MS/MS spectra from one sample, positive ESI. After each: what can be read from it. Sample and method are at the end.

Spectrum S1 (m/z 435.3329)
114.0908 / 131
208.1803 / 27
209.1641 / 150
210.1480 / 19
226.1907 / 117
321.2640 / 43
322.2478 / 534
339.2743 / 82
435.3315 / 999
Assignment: Ion formula probably C24H43N4O3+. Estimated probability 0.57. Elutes at 3.9 min.
Peak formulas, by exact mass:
- 114.0908: C6H12NO+
- 208.1803: C12H22N3+
- 209.1641: C12H21N2O+
- 226.1907: C12H24N3O+
- 321.2640: C18H33N4O+ (loss of C6H10O2)
- 322.2478: C18H32N3O2+ (loss of C6H11NO)
- 339.2743: C18H35N4O2+ (loss of C6H8O)
- 435.3315: C24H43N4O3+ (precursor)

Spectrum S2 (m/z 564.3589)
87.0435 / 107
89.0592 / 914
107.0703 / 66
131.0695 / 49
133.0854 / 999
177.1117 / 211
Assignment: Level 3: C24H50O13 | [M+NH4]+ | dodecaethylene glycol or isomer | OCCOCCOCCOCCOCCOCCOCCOCCOCCOCCOCCOCCO. Elutes at 4.0 min.
Peak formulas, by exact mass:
- 87.0435: C4H7O2+
- 89.0592: C4H9O2+
- 131.0695: C6H11O3+
- 133.0854: C6H13O3+
- 177.1117: C8H17O4+

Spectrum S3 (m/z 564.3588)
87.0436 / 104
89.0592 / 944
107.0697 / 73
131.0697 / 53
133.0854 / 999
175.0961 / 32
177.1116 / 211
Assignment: Formula C24H50O13, ion [M+NH4]+. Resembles dodecaethylene glycol (OCCOCCOCCOCCOCCOCCOCCOCCOCCOCCOCCOCCO) but not peak for peak; possibly an isomer. Elutes at 4.0 min.
Peak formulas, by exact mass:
- 87.0436: C4H7O2+
- 89.0592: C4H9O2+
- 131.0697: C6H11O3+
- 133.0854: C6H13O3+
- 175.0961: C8H15O4+
- 177.1116: C8H17O4+

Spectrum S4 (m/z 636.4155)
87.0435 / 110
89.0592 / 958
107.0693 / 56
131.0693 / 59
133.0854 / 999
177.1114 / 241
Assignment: Ion C28H62NO14+, likely [M+NH4]+ of C28H58O14; structure open. Estimated probability 0.92. Elutes at 4.2 min.
Peak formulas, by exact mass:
- 87.0435: C4H7O2+
- 89.0592: C4H9O2+
- 107.0693: C4H11O3+
- 131.0693: C6H11O3+
- 133.0854: C6H13O3+
- 177.1114: C8H17O4+
Possible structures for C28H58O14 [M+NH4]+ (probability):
- CCOCCOCCOCCOCCOCCOCCOCCOCCOCCOCCOCCOCCOCCO 0.19
- OCCOCCOCCOCCOCCOCCOCCCCOCCOCCOCCOCCOCCOCCO (in silico) 0.13
- something else 0.68

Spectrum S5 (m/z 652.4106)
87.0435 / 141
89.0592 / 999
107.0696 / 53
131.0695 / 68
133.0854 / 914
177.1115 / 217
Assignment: [M+NH4]+ of C28H58O15. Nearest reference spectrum HO-PEG14-OH, OCCOCCOCCOCCOCCOCCOCCOCCOCCOCCOCCOCCOCCOCCO; the fit is partial, so an isomer is as likely. Elutes at 4.3 min.
Peak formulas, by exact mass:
- 87.0435: C4H7O2+
- 89.0592: C4H9O2+
- 131.0695: C6H11O3+
- 133.0854: C6H13O3+
- 177.1115: C8H17O4+

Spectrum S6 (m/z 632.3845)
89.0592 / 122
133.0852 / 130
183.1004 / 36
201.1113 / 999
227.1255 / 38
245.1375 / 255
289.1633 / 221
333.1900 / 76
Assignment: Ion C28H58NO14+, likely [M+NH4]+ of C28H54O14; structure open. Estimated probability 0.98. Elutes at 5.6 min.
Peak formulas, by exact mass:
- 89.0592: C4H9O2+
- 133.0852: C6H13O3+
- 201.1113: C10H17O4+
- 245.1375: C12H21O5+
- 289.1633: C14H25O6+
- 333.1900: C16H29O7+
Possible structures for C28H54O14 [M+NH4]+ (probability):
- O=C(CCCCCCC(=O)OCCOCCOCCOCCOCCO)OCCOCCOCCOCCOCCO (in silico) 0.13
- O=C(O)CCCCCCC(=O)OCCOCCOCCOCCOCCOCCOCCOCCOCCOCCO (in silico) 0.06
- something else 0.81

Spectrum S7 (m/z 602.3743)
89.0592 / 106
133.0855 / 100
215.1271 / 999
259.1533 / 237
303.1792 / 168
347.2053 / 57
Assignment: Ion C27H56NO13+, likely [M+NH4]+ of C27H52O13; structure open. Estimated probability 0.98. Elutes at 6.0 min.
Peak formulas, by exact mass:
- 89.0592: C4H9O2+
- 133.0855: C6H13O3+
- 215.1271: C11H19O4+
- 259.1533: C13H23O5+
- 303.1792: C15H27O6+
Possible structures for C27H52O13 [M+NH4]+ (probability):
- O=C(O)CCCCCCCC(=O)OCCOCCOCCOCCOCCOCCOCCOCCOCCO (in silico) 0.15
- O=C(CCCCCCCC(=O)OCCOCCOCCOCCOCCO)OCCOCCOCCOCCO (in silico) 0.07
- something else 0.78

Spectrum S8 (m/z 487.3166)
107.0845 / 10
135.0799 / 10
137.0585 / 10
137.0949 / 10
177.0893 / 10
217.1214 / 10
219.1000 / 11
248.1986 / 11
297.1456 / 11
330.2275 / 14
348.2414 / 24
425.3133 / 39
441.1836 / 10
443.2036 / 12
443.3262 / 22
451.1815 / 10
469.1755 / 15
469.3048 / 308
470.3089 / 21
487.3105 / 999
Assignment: Unassigned. Elutes at 6.1 min.

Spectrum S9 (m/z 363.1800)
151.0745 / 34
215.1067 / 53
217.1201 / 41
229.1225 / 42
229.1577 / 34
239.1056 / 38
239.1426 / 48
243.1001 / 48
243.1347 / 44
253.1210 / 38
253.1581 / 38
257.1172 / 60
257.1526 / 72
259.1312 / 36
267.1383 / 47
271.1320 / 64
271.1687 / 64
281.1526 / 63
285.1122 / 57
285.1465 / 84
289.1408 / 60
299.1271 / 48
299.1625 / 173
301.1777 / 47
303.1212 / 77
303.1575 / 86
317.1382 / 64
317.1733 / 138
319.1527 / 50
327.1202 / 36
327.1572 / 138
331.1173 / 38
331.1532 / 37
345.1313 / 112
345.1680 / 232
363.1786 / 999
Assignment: Ion C20H27O6+, likely [M+H]+ of C20H26O6; structure open. Estimated probability 0.96. Elutes at 6.1 min.
Peak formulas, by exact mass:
- 151.0745: C9H11O2+
- 215.1067: C14H15O2+ (loss of C6H12O4)
- 229.1577: C16H21O+ (loss of C4H6O5)
- 239.1426: C17H19O+ (loss of C3H8O5)
- 243.1001: C15H15O3+ (loss of C5H12O3)
- 253.1210: C17H17O2+ (loss of C3H10O4)
- 253.1581: C18H21O+ (loss of C2H6O5)
- 257.1172: C16H17O3+ (loss of C4H10O3)
- 257.1526: C17H21O2+ (loss of C3H6O4)
- 259.1312: C16H19O3+ (loss of C4H8O3)
- 271.1320: C17H19O3+ (loss of C3H8O3)
- 271.1687: C18H23O2+ (loss of C2H4O4)
- 281.1526: C19H21O2+ (loss of CH6O4)
- 285.1465: C18H21O3+ (loss of C2H6O3)
- 299.1271: C18H19O4+ (loss of C2H8O2)
- 299.1625: C19H23O3+ (loss of CH2O2 + H2O)
- 301.1777: C19H25O3+ (loss of CH2O3)
- 303.1212: C17H19O5+ (loss of C3H8O)
- 303.1575: C18H23O4+ (loss of C2H4O2)
- 317.1382: C18H21O5+ (loss of C2H6O)
- 317.1733: C19H25O4+ (loss of CH2O2)
- 319.1527: C18H23O5+ (loss of C2H4O)
- 327.1572: C20H23O4+ (loss of 2 H2O)
- 331.1532: C19H23O5+ (loss of CH4O)
- 345.1680: C20H25O5+ (loss of H2O)
- 363.1786: C20H27O6+ (precursor)

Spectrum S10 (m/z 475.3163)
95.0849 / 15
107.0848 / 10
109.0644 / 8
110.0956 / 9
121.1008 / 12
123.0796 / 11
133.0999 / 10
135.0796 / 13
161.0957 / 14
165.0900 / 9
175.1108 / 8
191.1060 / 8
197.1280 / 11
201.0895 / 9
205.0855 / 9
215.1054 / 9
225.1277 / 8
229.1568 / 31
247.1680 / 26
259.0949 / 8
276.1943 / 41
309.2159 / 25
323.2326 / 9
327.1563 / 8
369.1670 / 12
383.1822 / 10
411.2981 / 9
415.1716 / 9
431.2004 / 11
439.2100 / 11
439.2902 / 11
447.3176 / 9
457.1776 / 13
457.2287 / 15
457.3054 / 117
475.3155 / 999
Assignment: Ion formula C27H43N2O5+; adduct and structure open. Estimated probability 0.97. Elutes at 6.1 min.
Peak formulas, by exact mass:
- 95.0849: C7H11+
- 107.0848: C8H11+
- 109.0644: C7H9O+
- 110.0956: C7H12N+
- 121.1008: C9H13+
- 123.0796: C8H11O+
- 133.0999: C10H13+
- 135.0796: C9H11O+
- 161.0957: C11H13O+
- 165.0900: C10H13O2+
- 175.1108: C12H15O+
- 191.1060: C12H15O2+
- 197.1280: C10H17N2O2+
- 201.0895: C13H13O2+
- 205.0855: C12H13O3+
- 215.1054: C14H15O2+
- 247.1680: C16H23O2+
- 259.0949: C15H15O4+
- 276.1943: C17H26NO2+ (loss of C10H17NO3)
- 309.2159: C17H29N2O3+ (loss of C10H14O2)
- 323.2326: C18H31N2O3+ (loss of C9H12O2)
- 411.2981: C26H39N2O2+ (loss of CH2O2 + H2O)
- 457.3054: C27H41N2O4+ (loss of H2O)
- 475.3155: C27H43N2O5+ (precursor)

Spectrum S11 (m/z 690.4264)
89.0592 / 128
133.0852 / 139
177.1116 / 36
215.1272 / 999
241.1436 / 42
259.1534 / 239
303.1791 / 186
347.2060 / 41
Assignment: Ion C31H64NO15+, likely [M+NH4]+ of C31H60O15; structure open. Estimated probability 0.98. Elutes at 6.2 min.
Peak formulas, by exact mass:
- 89.0592: C4H9O2+
- 133.0852: C6H13O3+
- 215.1272: C11H19O4+
- 259.1534: C13H23O5+
- 303.1791: C15H27O6+
- 347.2060: C17H31O7+
Possible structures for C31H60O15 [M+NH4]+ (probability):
- O=C(O)CCCCCCCC(=O)OCCOCCOCCOCCOCCOCCOCCOCCOCCOCCOCCO (in silico) 0.20
- something else 0.80

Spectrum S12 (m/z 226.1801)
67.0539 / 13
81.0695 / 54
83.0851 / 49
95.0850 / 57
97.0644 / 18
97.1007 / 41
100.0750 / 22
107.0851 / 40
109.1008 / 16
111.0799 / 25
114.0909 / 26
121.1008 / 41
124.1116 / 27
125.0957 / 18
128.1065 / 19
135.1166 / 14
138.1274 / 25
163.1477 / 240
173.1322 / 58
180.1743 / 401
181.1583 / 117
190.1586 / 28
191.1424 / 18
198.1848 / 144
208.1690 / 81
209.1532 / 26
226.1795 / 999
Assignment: Ion formula C13H24NO2+; adduct and structure open. Estimated probability 1.00. Elutes at 6.4 min.
Peak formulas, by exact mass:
- 81.0695: C6H9+ (loss of C7H15NO2)
- 83.0851: C6H11+ (loss of C7H13NO2)
- 95.0850: C7H11+ (loss of C6H13NO2)
- 97.0644: C6H9O+ (loss of C7H15NO)
- 97.1007: C7H13+ (loss of C6H11NO2)
- 100.0750: C5H10NO+ (loss of C8H14O)
- 107.0851: C8H11+ (loss of C5H13NO2)
- 109.1008: C8H13+ (loss of C5H11NO2)
- 111.0799: C7H11O+ (loss of C6H13NO)
- 114.0909: C6H12NO+ (loss of C7H12O)
- 121.1008: C9H13+ (loss of C4H11NO2)
- 124.1116: C8H14N+ (loss of C5H10O2)
- 125.0957: C8H13O+ (loss of C5H11NO)
- 128.1065: C7H14NO+ (loss of C6H10O)
- 138.1274: C9H16N+ (loss of C4H8O2)
- 163.1477: C12H19+ (loss of CH5NO2)
- 173.1322: C13H17+ (loss of 2 H2O + NH3)
- 180.1743: C12H22N+ (loss of CH2O2)
- 181.1583: C12H21O+ (loss of CH3NO)
- 190.1586: C13H20N+ (loss of 2 H2O)
- 191.1424: C13H19O+ (loss of H2O + NH3)
- 198.1848: C12H24NO+ (loss of CO)
- 208.1690: C13H22NO+ (loss of H2O)
- 209.1532: C13H21O2+ (loss of NH3)
- 226.1795: C13H24NO2+ (precursor)

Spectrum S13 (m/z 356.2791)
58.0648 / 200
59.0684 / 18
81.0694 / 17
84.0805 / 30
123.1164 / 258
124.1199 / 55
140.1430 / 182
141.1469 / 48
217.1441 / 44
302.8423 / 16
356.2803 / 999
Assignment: Ion C20H38NO4+, likely [M+H]+ of C20H37NO4; structure open. Class: Fatty Acyls. Estimated probability 0.98. Elutes at 6.5 min.
Peak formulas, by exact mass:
- 58.0648: C3H8N+
- 81.0694: C6H9+
- 84.0805: C5H10N+
- 123.1164: C9H15+
- 140.1430: C9H18N+
- 356.2803: C20H38NO4+ (precursor)
Possible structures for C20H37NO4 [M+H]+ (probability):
- COC(=O)CCCCCCCCC(=O)OC1CC(C)(C)NC(C)(C)C1 (in silico) 0.18
- CC1(C)CC(OC(=O)CCCCCCCCCC(=O)O)CC(C)(C)N1 (in silico) 0.03
- something else 0.79

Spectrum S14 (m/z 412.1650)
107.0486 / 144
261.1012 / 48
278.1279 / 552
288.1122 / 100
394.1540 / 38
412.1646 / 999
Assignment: [M+H]+, C25H21N3O3, O=C(Cc1ccc(O)cc1)Nc1ncc(-c2ccc(O)cc2)nc1Cc1ccccc1, Coelenteramide [level 2]. Elutes at 6.9 min.
Peak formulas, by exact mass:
- 107.0486: C7H7O+ hydroxybenzyl
- 261.1012: C17H13N2O+ (*c1ncc(-c2ccc(O)cc2)nc1Cc1ccccc1)
- 278.1279: C17H16N3O+ (*Nc1ncc(-c2ccc(O)cc2)nc1Cc1ccccc1)
- 288.1122: C18H14N3O+ (loss of C7H8O2)
- 394.1540: C25H20N3O2+ (loss of H2O)
- 412.1646: C25H22N3O3+ (precursor)

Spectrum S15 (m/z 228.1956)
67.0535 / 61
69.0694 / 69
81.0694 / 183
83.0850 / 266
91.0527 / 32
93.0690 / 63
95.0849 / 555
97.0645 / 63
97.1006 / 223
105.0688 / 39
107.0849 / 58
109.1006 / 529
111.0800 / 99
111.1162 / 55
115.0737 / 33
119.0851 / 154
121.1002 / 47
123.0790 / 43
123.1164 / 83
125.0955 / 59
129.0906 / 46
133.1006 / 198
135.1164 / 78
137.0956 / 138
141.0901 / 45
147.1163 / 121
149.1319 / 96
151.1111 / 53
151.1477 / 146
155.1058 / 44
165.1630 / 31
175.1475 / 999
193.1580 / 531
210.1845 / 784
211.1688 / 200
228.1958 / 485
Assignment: Ion formula C13H26NO2+; adduct and structure open. Estimated probability 1.00. Elutes at 7.2 min.
Peak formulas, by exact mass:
- 67.0535: C5H7+ (loss of C8H19NO2)
- 69.0694: C5H9+ (loss of C8H17NO2)
- 81.0694: C6H9+ (loss of C7H17NO2)
- 83.0850: C6H11+ (loss of C7H15NO2)
- 93.0690: C7H9+ (loss of C6H17NO2)
- 95.0849: C7H11+ (loss of C6H15NO2)
- 97.0645: C6H9O+ (loss of C7H17NO)
- 97.1006: C7H13+ (loss of C6H13NO2)
- 107.0849: C8H11+ (loss of C5H15NO2)
- 109.1006: C8H13+ (loss of C5H13NO2)
- 111.0800: C7H11O+ (loss of C6H15NO)
- 111.1162: C8H15+ (loss of C5H11NO2)
- 119.0851: C9H11+ (loss of C4H15NO2)
- 121.1002: C9H13+ (loss of C4H13NO2)
- 123.1164: C9H15+ (loss of C4H11NO2)
- 125.0955: C8H13O+ (loss of C5H13NO)
- 129.0906: C7H13O2+ (loss of C6H13N)
- 133.1006: C10H13+ (loss of C3H13NO2)
- 135.1164: C10H15+ (loss of C3H11NO2)
- 141.0901: C8H13O2+ (loss of C5H13N)
- 147.1163: C11H15+ (loss of C2H11NO2)
- 149.1319: C11H17+ (loss of C2H9NO2)
- 151.1111: C10H15O+ (loss of C3H11NO)
- 151.1477: C11H19+ (loss of C2H7NO2)
- 155.1058: C9H15O2+ (loss of C4H11N)
- 175.1475: C13H19+ (loss of 2 H2O + NH3)
- 193.1580: C13H21O+ (loss of H2O + NH3)
- 210.1845: C13H24NO+ (loss of H2O)
- 211.1688: C13H23O2+ (loss of NH3)
- 228.1958: C13H26NO2+ (precursor)

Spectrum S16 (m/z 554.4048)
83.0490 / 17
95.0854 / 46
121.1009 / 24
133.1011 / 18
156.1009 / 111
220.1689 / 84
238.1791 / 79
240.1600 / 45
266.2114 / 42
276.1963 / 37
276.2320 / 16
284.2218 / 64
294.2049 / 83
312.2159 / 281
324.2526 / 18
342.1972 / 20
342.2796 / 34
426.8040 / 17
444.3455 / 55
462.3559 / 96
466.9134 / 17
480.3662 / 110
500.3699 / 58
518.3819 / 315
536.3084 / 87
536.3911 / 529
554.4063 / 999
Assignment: Ion C31H56NO7+, likely [M+H]+ of C31H55NO7; structure open. Estimated probability 0.71. Elutes at 7.3 min.
Peak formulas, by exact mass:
- 95.0854: C7H11+
- 121.1009: C9H13+
- 156.1009: C8H14NO2+
- 220.1689: C14H22NO+
- 238.1791: C14H24NO2+
- 266.2114: C16H28NO2+
- 284.2218: C16H30NO3+
- 294.2049: C17H28NO3+
- 312.2159: C17H30NO4+
- 444.3455: C28H46NO3+ (loss of C3H10O4)
- 462.3559: C28H48NO4+ (loss of C3H8O3)
- 480.3662: C28H50NO5+ (loss of C3H6O2)
- 500.3699: C31H50NO4+ (loss of 3 H2O)
- 518.3819: C31H52NO5+ (loss of 2 H2O)
- 536.3911: C31H54NO6+ (loss of H2O)
- 554.4063: C31H56NO7+ (precursor)

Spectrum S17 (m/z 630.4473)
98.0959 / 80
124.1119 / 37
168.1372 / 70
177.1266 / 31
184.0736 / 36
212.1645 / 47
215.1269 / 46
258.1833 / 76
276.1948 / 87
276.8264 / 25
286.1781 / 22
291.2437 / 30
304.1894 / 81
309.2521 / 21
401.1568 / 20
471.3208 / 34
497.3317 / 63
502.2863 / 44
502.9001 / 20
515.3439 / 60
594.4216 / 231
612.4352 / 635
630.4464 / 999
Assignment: Ion formula C36H60N3O6+; adduct and structure open. Estimated probability 0.93. Elutes at 7.5 min.
Peak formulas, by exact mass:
- 98.0959: C6H12N+
- 124.1119: C8H14N+
- 168.1372: C10H18NO+
- 177.1266: C12H17O+
- 212.1645: C12H22NO2+
- 215.1269: C11H19O4+
- 258.1833: C17H24NO+
- 276.1948: C17H26NO2+
- 304.1894: C18H26NO3+
- 471.3208: C28H43N2O4+ (loss of C8H17NO2)
- 612.4352: C36H58N3O5+ (loss of H2O)
- 630.4464: C36H60N3O6+ (precursor)

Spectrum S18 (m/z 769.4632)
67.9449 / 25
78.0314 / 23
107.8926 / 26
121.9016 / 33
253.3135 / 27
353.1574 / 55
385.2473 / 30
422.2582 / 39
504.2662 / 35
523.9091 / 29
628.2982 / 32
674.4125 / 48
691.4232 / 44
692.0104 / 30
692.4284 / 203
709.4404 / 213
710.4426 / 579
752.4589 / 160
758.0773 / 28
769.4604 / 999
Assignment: Unassigned. Elutes at 7.6 min.

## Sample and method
Source given for the study: environmental samples
Mass spectrometer: LTQ Orbitrap Elite
Method: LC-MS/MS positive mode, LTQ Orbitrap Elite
Latitude and longitude as deposited: 32.87 N, 117.26 W
Extract: PPL solid-phase extraction
Material: seawater or river water
Setting: surf zone
Dataset: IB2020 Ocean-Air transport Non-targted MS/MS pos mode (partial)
